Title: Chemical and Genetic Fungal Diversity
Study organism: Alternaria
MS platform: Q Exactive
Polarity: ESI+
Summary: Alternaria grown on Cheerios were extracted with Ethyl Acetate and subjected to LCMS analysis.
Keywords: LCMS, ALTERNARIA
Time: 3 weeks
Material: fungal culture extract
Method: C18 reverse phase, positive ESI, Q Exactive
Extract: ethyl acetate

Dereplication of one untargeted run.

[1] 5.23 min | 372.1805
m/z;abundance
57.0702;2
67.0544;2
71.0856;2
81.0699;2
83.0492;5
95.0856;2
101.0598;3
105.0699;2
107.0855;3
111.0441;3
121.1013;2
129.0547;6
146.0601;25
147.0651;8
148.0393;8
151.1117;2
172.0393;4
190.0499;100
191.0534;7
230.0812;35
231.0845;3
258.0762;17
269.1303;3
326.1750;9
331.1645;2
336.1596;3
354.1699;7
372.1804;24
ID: Ion C21H26NO5+, likely [M+H]+ of C21H25NO5; structure open. Confidence 0.83.
Annotated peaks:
372.1804 precursor
354.1699 C21H24NO4+ loss of H2O
326.1750 C20H24NO3+ loss of CH2O2
258.0762 C14H12NO4+
230.0812 C13H12NO3+
190.0499 C10H8NO3+
148.0393 C8H6NO2+
146.0601 C9H8NO+
129.0547 C6H9O3+
83.0492 C5H7O+

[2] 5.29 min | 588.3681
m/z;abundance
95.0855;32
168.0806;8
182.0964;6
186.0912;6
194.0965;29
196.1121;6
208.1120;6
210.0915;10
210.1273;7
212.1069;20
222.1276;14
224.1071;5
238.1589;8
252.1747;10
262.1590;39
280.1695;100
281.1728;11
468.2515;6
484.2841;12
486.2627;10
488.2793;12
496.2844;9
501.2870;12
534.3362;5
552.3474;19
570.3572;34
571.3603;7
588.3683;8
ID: Ion C37H50NO5+, likely [M+H]+ of C37H49NO5; structure open. Confidence 0.95.
Annotated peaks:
588.3683 precursor
570.3572 C37H48NO4+ loss of H2O
552.3474 C37H46NO3+ loss of 2 H2O
534.3362 C37H44NO2+ loss of 3 H2O
501.2870 C32H39NO4+•
488.2793 C31H38NO4+
486.2627 C31H36NO4+
484.2841 C32H38NO3+
280.1695 C19H22NO+
262.1590 C19H20N+
252.1747 C18H22N+
238.1589 C17H20N+
224.1071 C15H14NO+
222.1276 C16H16N+
212.1069 C14H14NO+
210.1273 C15H16N+
210.0915 C14H12NO+
208.1120 C15H14N+
196.1121 C14H14N+
194.0965 C14H12N+
186.0912 C12H12NO+
182.0964 C13H12N+
168.0806 C12H10N+
95.0855 C7H11+

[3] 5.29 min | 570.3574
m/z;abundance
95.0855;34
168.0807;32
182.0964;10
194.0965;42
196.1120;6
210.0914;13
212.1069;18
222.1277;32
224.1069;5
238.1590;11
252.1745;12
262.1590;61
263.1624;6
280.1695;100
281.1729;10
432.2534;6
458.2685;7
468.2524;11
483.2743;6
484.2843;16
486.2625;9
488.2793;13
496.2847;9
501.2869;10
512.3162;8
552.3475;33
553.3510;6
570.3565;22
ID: The ion is C37H48NO4+. This ion alone may not settle the call. Confidence 0.95.
Annotated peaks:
570.3565 precursor
552.3475 C37H46NO3+ loss of H2O
512.3162 C34H42NO3+ loss of C3H6O
496.2847 C33H38NO3+ loss of C4H10O
488.2793 C31H38NO4+ loss of C6H10
484.2843 C32H38NO3+ loss of C5H10O
468.2524 C31H34NO3+
458.2685 C30H36NO3+
432.2534 C28H34NO3+
280.1695 C19H22NO+
262.1590 C19H20N+
252.1745 C18H22N+
238.1590 C17H20N+
224.1069 C15H14NO+
222.1277 C16H16N+
212.1069 C14H14NO+
210.0914 C14H12NO+
196.1120 C14H14N+
194.0965 C14H12N+
182.0964 C13H12N+
168.0807 C12H10N+
95.0855 C7H11+
